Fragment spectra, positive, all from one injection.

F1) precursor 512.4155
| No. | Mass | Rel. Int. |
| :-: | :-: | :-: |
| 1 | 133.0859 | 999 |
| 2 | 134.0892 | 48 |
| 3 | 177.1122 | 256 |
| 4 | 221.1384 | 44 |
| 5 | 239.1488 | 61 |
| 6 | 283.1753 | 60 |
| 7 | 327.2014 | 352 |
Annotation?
C26H58NO8+; most likely C26H54O8 as [M+NH4]+. No structure assigned. Likely class: Organooxygen compounds. Eluted at 467 s.
Structure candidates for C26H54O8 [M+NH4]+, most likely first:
Dodecylheptaglycol, CCCCCCCCCCCCOCCOCCOCCOCCOCCOCCOCCO (0.38)
CCCCCCCCCCC(C)OCCOCCOCCOCCOCCOCCOCCO (in silico) (0.04)
CCCCCCCC(CCCC)OCCOCCOCCOCCOCCOCCOCCO (0.04)
not listed (0.54)
Peak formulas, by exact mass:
133.0859 C6H13O3+
177.1122 C8H17O4+
221.1384 C10H21O5+
239.1488 C10H23O6+
283.1753 C12H27O7+
327.2014 C14H31O8+

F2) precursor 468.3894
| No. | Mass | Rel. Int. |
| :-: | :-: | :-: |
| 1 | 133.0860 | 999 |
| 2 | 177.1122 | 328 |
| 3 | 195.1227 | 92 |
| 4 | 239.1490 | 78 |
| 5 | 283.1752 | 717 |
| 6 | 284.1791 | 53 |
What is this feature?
C24H54NO7+; most likely C24H50O7 as [M+NH4]+. No structure assigned. Eluted at 468 s.
Structure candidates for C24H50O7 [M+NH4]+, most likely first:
Hexaethylene glycol monododecyl ether, CCCCCCCCCCCCOCCOCCOCCOCCOCCOCCO (0.30)
CCCCCCCCCCC(C)OCCOCCOCCOCCOCCOCCO (in silico) (0.07)
CC(C)CC(C)CC(CC(C)C)OCCOCCOCCOCCOCCOCCO (0.07)
not listed (0.56)
Peak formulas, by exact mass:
195.1227 C8H19O5+
239.1490 C10H23O6+
283.1752 C12H27O7+

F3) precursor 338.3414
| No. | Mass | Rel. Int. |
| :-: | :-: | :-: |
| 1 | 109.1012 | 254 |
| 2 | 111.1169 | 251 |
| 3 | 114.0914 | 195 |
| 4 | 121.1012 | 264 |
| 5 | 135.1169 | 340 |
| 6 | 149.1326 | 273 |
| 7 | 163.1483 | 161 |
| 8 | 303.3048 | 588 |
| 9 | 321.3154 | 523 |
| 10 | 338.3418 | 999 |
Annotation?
Lipid FA 22:1 amide (C22H43NO, [M+H]+), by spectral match. The chain is known only by its carbons and double bonds. Eluted at 533 s.
Peak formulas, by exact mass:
109.1012 C8H13+
111.1169 C8H15+
114.0914 C6H12NO+
121.1012 C9H13+
135.1169 C10H15+
149.1326 C11H17+
163.1483 C12H19+
303.3048 C22H39+ (H2O + NH3 lost)
321.3154 C22H41O+ (NH3 lost)
338.3418 C22H44NO+ (precursor)

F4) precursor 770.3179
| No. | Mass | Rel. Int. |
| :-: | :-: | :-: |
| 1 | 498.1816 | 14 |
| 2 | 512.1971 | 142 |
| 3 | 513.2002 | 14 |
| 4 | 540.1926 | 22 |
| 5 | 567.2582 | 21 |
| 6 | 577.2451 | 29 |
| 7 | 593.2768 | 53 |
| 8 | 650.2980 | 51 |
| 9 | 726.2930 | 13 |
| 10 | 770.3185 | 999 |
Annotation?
Not annotated. Eluted at 336 s.

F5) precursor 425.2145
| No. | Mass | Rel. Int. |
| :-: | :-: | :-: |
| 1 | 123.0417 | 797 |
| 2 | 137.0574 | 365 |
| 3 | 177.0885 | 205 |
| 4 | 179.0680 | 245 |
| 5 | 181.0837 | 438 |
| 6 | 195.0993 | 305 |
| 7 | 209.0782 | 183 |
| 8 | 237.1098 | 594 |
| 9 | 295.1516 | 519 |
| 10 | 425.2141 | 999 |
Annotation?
C20H34NaO8+; most likely C20H34O8 as [M+Na]+. No structure assigned. Eluted at 617 s.
Peak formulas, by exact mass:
123.0417 C5H8NaO2+
137.0574 C6H10NaO2+
177.0885 C9H14NaO2+
179.0680 C8H12NaO3+
181.0837 C8H14NaO3+
195.0993 C9H16NaO3+
209.0782 C9H14NaO4+
237.1098 C11H18NaO4+
295.1516 C14H24NaO5+
425.2141 C20H34NaO8+ (precursor)

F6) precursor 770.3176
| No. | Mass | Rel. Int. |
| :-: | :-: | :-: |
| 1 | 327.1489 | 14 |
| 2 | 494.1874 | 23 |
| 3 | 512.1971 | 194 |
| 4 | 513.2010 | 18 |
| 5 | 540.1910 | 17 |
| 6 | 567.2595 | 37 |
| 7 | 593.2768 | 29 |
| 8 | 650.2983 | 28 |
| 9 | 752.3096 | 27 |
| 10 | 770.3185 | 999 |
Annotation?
No confident match or formula. Eluted at 313 s.

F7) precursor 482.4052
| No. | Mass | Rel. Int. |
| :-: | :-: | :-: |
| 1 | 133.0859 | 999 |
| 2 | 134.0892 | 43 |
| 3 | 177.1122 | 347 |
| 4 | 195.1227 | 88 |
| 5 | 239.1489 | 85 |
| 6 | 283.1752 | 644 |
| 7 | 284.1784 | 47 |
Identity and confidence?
C25H56NO7+; most likely C25H52O7 as [M+NH4]+. No structure assigned. Eluted at 482 s.
Structure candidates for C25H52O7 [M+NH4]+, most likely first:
CCCCCCCCCCCCCOCCOCCOCCOCCOCCOCCO (0.24)
CCCCCCCCCCCC(C)OCCOCCOCCOCCOCCOCCO (in silico) (0.08)
not listed (0.68)
Peak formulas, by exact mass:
195.1227 C8H19O5+
239.1489 C10H23O6+
283.1752 C12H27O7+

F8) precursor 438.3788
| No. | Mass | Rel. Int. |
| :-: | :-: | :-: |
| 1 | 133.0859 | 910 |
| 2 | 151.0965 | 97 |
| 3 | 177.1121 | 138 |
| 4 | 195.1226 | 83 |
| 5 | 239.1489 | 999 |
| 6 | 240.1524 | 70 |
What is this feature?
C23H52NO6+; most likely C23H48O6 as [M+NH4]+. No structure assigned. Eluted at 483 s.
Structure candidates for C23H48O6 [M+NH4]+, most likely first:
2-[2-[2-[2-(2-tridecoxyethoxy)ethoxy]ethoxy]ethoxy]ethanol, CCCCCCCCCCCCCOCCOCCOCCOCCOCCO (0.13)
CCCCCCCCCCCC(C)OCCOCCOCCOCCOCCO (in silico) (0.12)
not listed (0.75)
Peak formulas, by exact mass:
151.0965 C6H15O4+
195.1226 C8H19O5+
239.1489 C10H23O6+

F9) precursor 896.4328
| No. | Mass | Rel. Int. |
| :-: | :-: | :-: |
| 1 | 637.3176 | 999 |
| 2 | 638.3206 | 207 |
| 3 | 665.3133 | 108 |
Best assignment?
No confident match or formula. Eluted at 514 s.

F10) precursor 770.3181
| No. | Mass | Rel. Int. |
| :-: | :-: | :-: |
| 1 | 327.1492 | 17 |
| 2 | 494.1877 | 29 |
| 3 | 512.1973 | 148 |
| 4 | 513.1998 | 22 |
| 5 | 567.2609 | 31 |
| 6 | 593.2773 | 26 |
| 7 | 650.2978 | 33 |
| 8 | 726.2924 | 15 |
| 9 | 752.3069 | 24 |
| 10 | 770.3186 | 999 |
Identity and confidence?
No confident match or formula. Eluted at 308 s.

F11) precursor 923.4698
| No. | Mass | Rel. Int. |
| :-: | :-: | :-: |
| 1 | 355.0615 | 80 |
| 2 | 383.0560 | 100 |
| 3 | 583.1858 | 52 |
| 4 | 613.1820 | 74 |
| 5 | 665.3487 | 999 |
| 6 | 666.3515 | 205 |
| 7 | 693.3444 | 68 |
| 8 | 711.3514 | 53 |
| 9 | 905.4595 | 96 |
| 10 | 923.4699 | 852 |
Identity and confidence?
No confident match or formula. Eluted at 541 s.

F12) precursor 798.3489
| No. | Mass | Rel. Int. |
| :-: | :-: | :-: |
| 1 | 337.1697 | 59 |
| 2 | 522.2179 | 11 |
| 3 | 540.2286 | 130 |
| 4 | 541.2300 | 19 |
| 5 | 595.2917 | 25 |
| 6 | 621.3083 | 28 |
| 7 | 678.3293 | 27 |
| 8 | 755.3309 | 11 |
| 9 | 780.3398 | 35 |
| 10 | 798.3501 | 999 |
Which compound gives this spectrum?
Unassigned. Eluted at 348 s.

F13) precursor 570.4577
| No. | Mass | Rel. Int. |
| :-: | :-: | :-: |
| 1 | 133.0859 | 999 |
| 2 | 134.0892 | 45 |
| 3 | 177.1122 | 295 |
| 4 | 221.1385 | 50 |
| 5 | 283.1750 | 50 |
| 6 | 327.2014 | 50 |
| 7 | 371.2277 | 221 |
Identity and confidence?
C29H64NO9+; most likely C29H60O9 as [M+NH4]+. No structure assigned. Eluted at 480 s.
Structure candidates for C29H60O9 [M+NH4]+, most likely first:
CCCCCCCCCCCC(C)OCCOCCOCCOCCOCCOCCOCCOCCO (0.27)
CCCCCCCCCCCCCOCCOCCOCCOCCOCCOCCOCCOCCO (0.18)
not listed (0.55)
Peak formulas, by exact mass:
133.0859 C6H13O3+
177.1122 C8H17O4+
221.1385 C10H21O5+
283.1750 C12H27O7+
327.2014 C14H31O8+
371.2277 C16H35O9+

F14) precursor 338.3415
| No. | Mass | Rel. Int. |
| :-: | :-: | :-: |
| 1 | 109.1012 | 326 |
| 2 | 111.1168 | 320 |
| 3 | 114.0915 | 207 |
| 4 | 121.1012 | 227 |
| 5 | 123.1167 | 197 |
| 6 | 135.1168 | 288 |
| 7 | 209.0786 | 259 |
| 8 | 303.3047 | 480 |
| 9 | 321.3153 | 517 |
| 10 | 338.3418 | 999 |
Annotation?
Tentative: FA 22:1 amide (C22H43NO, [M+H]+). Eluted at 509 s.
Peak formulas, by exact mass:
109.1012 C8H13+
111.1168 C8H15+
114.0915 C6H12NO+
121.1012 C9H13+
123.1167 C9H15+
135.1168 C10H15+
303.3047 C22H39+ (H2O + NH3 lost)
321.3153 C22H41O+ (NH3 lost)
338.3418 C22H44NO+ (precursor)

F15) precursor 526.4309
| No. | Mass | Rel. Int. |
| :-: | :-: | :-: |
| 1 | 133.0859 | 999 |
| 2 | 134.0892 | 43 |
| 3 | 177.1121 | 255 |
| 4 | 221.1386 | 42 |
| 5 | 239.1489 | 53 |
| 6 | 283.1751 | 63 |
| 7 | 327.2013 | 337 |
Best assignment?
C27H60NO8+; most likely C27H56O8 as [M+NH4]+. No structure assigned. Eluted at 481 s.
Structure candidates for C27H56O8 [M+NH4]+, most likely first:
CCCCCCCCCCCCCOCCOCCOCCOCCOCCOCCOCCO (0.17)
CCCCCCCCCCCC(C)OCCOCCOCCOCCOCCOCCOCCO (in silico) (0.09)
not listed (0.74)
Peak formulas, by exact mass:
239.1489 C10H23O6+
283.1751 C12H27O7+
327.2013 C14H31O8+

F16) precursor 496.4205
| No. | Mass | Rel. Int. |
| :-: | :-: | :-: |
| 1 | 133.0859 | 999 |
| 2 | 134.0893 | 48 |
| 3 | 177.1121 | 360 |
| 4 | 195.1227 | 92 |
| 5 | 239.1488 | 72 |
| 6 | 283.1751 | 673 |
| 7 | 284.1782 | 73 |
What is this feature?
C26H58NO7+; most likely C26H54O7 as [M+NH4]+. No structure assigned. Eluted at 495 s.
Structure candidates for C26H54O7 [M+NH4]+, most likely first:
3,6,9,12,15,18-Hexaoxadotriacontan-1-ol, CCCCCCCCCCCCCCOCCOCCOCCOCCOCCOCCO (0.43)
CCCCCCCCCCCCC(C)OCCOCCOCCOCCOCCOCCO (in silico) (0.07)
not listed (0.50)
Peak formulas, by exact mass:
195.1227 C8H19O5+
239.1488 C10H23O6+
283.1751 C12H27O7+

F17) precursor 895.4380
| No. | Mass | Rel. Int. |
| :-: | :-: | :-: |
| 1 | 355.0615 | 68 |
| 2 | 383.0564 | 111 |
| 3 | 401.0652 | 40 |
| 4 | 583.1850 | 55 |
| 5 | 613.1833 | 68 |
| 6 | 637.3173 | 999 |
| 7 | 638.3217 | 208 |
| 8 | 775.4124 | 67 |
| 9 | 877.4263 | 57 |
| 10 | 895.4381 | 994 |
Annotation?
Unknown. Eluted at 526 s.

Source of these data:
Organism: Mycobacterium sp. BK086
MS platform: Q Exactive
Medium: R2A
Strain: Mycobacterium sp. BK086
Extract: methanol-water (1:1)
Material: culture supernatant
Method: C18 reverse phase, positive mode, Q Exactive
Title: Populus trees 153 microbial isolates
Tags: Populus tree, Plant-microbiome
